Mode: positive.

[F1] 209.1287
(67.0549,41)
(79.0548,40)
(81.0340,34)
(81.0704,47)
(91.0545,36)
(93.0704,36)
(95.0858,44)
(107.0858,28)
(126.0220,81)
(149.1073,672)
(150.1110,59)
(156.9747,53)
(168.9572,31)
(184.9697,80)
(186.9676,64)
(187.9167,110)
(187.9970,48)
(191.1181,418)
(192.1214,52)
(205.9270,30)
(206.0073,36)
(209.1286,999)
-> Ion formula C11H17N2O2+; adduct and structure open. RT 46 s.
Peak assignments: 209.1286: precursor; 191.1181: C11H15N2O+ (H2O lost); 149.1073: C9H13N2+ (C2H4O2 lost); 107.0858: C8H11+; 95.0858: C7H11+; 93.0704: C7H9+; 91.0545: C7H7+; 81.0704: C6H9+; 81.0340: C5H5O+; 79.0548: C6H7+; 67.0549: C5H7+

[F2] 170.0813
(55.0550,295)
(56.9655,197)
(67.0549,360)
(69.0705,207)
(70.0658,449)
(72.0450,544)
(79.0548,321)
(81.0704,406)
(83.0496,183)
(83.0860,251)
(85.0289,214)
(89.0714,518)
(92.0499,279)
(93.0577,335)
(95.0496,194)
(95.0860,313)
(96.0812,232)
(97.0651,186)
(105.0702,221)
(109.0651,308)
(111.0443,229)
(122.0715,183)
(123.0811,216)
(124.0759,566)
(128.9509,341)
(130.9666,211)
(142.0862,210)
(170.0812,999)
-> Ion formula C8H12NO3+; adduct and structure open. RT 46 s.
Peak assignments: 170.0812: precursor; 142.0862: C7H12NO2+ (CO lost); 124.0759: C7H10NO+ (CH2O2 lost); 111.0443: C6H7O2+ (C2H5NO lost); 109.0651: C7H9O+ (CH3NO2 lost); 97.0651: C6H9O+ (C2H3NO2 lost); 96.0812: C6H10N+ (C2H2O3 lost); 95.0860: C7H11+ (CHNO3 lost); 95.0496: C6H7O+ (C2H5NO2 lost); 93.0577: C6H7N+•; 92.0499: C6H6N+ (C2H6O3 lost); 85.0289: C4H5O2+ (C4H7NO lost); 83.0860: C6H11+ (C2HNO3 lost); 83.0496: C5H7O+ (C3H5NO2 lost); 81.0704: C6H9+ (C2H3NO3 lost); 79.0548: C6H7+ (C2H5NO3 lost); 72.0450: C3H6NO+ (C5H6O2 lost); 70.0658: C4H8N+; 69.0705: C5H9+; 67.0549: C5H7+; 55.0550: C4H7+

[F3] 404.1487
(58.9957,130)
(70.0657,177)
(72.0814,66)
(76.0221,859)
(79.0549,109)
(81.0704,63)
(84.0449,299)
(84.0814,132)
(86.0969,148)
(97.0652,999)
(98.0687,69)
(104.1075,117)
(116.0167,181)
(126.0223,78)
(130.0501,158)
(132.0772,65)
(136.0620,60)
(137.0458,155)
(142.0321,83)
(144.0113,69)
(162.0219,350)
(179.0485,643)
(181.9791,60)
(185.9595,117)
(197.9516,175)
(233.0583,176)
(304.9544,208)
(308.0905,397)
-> Ion C16H26N3O7S+, likely [M+H]+ of C16H25N3O7S; structure open. RT 46 s.
Peak assignments: 308.0905: C10H18N3O6S+ (C6H8O lost); 179.0485: C5H11N2O3S+; 162.0219: C5H8NO3S+; 144.0113: C5H6NO2S+; 142.0321: C6H8NOS+; 137.0458: C4H9O5+; 132.0772: C4H10N3O2+; 130.0501: C5H8NO3+; 126.0223: C2H8NO3S+; 116.0167: C4H6NOS+; 104.1075: C5H14NO+; 97.0652: C6H9O+; 86.0969: C5H12N+; 84.0814: C5H10N+; 84.0449: C4H6NO+; 81.0704: C6H9+; 79.0549: C6H7+; 76.0221: C2H6NS+; 72.0814: C4H10N+; 70.0657: C4H8N+; 58.9957: C2H3S+

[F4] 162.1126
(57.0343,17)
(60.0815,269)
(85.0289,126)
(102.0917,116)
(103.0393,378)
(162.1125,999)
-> Ion formula C7H16NO3+; adduct and structure open. RT 48 s.
Peak assignments: 162.1125: precursor; 103.0393: C4H7O3+ (C3H9N lost); 102.0917: C5H12NO+ (C2H4O2 lost); 85.0289: C4H5O2+ (C3H11NO lost); 60.0815: C3H10N+; 57.0343: C3H5O+

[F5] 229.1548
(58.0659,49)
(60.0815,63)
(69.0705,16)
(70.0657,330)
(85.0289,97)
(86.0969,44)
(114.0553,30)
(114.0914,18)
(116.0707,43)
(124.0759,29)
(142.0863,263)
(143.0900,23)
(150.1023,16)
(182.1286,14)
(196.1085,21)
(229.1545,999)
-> Ion formula C11H21N2O3+; adduct and structure open. RT 48 s.
Peak assignments: 229.1545: precursor; 142.0863: C7H12NO2+ (C4H9NO lost); 124.0759: C7H10NO+; 116.0707: C5H10NO2+; 114.0914: C6H12NO+; 114.0553: C5H8NO2+; 86.0969: C5H12N+; 85.0289: C4H5O2+; 70.0657: C4H8N+; 69.0705: C5H9+; 60.0815: C3H10N+; 58.0659: C3H8N+
Ranked candidates for C11H20N2O3 [M]+: Tmap, CC(C(=O)N1CCCC1C(=O)[O-])[N+](C)(C)C: 30%; other: 70%

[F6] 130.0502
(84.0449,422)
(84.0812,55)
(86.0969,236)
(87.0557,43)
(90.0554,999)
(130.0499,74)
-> Ion formula C5H8NO3+; adduct and structure open. RT 49 s.
Peak assignments: 130.0499: precursor; 84.0449: C4H6NO+ (CH2O2 lost)
Ranked candidates: Pyroglutamic acid, O=C1CCC(C(=O)O)N1 as [M+H]+: 30%; glutamic acid, NC(CCC(=O)O)C(=O)O as [M+H-H2O]+: 4%; other: 66%

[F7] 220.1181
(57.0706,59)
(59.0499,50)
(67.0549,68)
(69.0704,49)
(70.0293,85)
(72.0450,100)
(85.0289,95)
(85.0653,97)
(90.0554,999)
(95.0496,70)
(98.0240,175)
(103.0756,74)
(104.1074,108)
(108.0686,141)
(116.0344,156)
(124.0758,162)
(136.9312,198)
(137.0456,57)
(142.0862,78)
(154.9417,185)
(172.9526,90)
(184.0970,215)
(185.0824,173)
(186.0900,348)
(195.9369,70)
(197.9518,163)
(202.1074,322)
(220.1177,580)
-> Ion formula C9H18NO5+; adduct and structure open. RT 49 s.
Peak assignments: 220.1177: precursor; 202.1074: C9H16NO4+ (H2O lost); 184.0970: C9H14NO3+ (2 H2O lost); 142.0862: C7H12NO2+ (C2H6O3 lost); 137.0456: C4H9O5+ (C5H9N lost); 124.0758: C7H10NO+ (C2H8O4 lost); 116.0344: C4H6NO3+; 104.1074: C5H14NO+; 103.0756: C5H11O2+; 98.0240: C4H4NO2+; 95.0496: C6H7O+; 90.0554: C3H8NO2+; 85.0653: C5H9O+; 85.0289: C4H5O2+; 72.0450: C3H6NO+; 70.0293: C3H4NO+; 69.0704: C5H9+; 67.0549: C5H7+; 59.0499: C3H7O+; 57.0706: C4H9+

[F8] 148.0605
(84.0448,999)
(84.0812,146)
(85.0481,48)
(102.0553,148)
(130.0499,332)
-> Putatively glutamic acid (C5H9NO4, [M+H]+): NC(CCC(=O)O)C(=O)O. RT 49 s.
Peak assignments: 130.0499: C5H8NO3+ (H2O lost); 102.0553: C4H8NO2+ (CH2O2 lost); 84.0448: C4H6NO+ (CH2O2 + H2O lost)

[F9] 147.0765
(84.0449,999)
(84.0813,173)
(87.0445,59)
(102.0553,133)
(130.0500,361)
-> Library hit: Glutamine; C5H10N2O3; [M+H]+; N=C(O)CCC(N)C(=O)O. RT 51 s.
Peak assignments: 130.0500: C5H8NO3+ (NH3 lost); 102.0553: C4H8NO2+ (CH3NO lost); 84.0449: C4H6NO+ (CH5NO2 lost)

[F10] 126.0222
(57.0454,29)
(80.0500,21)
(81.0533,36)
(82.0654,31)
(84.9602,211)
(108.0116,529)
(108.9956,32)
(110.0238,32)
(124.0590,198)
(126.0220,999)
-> Best structure, with high confidence: Taurine, NCCS(=O)(=O)O (C2H7NO3S, [M+H]+). Likely class: Organic sulfonic acids and derivatives. RT 52 s.
Peak assignments: 126.0220: precursor; 108.9956: C2H5O3S+ (NH3 lost); 108.0116: C2H6NO2S+ (H2O lost)
Ranked candidates for C2H7NO3S [M+H]+: Taurine, NCCS(=O)(=O)O: 92%; other: 8%

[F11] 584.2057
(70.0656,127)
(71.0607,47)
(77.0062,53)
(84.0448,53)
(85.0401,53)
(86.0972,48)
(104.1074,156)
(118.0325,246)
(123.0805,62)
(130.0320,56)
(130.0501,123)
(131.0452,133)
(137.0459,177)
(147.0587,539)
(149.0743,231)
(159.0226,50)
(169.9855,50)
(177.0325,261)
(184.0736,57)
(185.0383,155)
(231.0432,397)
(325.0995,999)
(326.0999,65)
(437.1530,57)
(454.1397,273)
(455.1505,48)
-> Ion C21H38N5O10S2+, likely [M+H]+ of C21H37N5O10S2; structure open. RT 52 s.
Peak assignments: 454.1397: C18H24N5O7S+; 149.0743: C5H13N2OS+; 147.0587: C5H11N2OS+; 131.0452: C4H7N2O3+; 130.0501: C5H8NO3+; 130.0320: C5H8NOS+; 123.0805: C8H11O+; 118.0325: C4H8NOS+; 104.1074: C5H14NO+; 86.0972: C5H12N+; 85.0401: C3H5N2O+; 84.0448: C4H6NO+; 77.0062: C2H5OS+; 71.0607: C3H7N2+; 70.0656: C4H8N+
Ranked candidates for C21H37N5O10S2 [M+H]+: CC(C)(CO)C(O)C(=O)NCCC(=O)NCCSSCC(NC(=O)CCC(N)C(=O)O)C(=O)NCC(=O)O (in silico): 23%; other: 77%

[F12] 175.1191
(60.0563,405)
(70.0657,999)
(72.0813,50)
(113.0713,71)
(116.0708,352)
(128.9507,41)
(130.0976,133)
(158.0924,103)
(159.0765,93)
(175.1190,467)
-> [M+H]+ of Arginine (C6H14N4O2); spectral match. C(=O)(O)C(N)CCCNC(=N)N No standard was run, so an isomer is possible. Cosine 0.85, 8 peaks. RT 54 s.
Peak assignments: 175.1190: precursor; 158.0924: C6H12N3O2+ (NH3 lost); 130.0976: C5H12N3O+ (CH3NO lost); 116.0708: C5H10NO2+ (piece *CCCC(N)C(=O)O); 72.0813: C4H10N+; 70.0657: C4H8N+

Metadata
Species: Mus musculus
Acquired on: Q Exactive
Study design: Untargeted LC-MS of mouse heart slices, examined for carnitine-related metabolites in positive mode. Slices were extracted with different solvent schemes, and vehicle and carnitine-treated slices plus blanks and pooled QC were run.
Run details: method: C8 column, positive mode, Q Exactive; extract: dichloromethane-methanol (3:1); material: heart slices
Project: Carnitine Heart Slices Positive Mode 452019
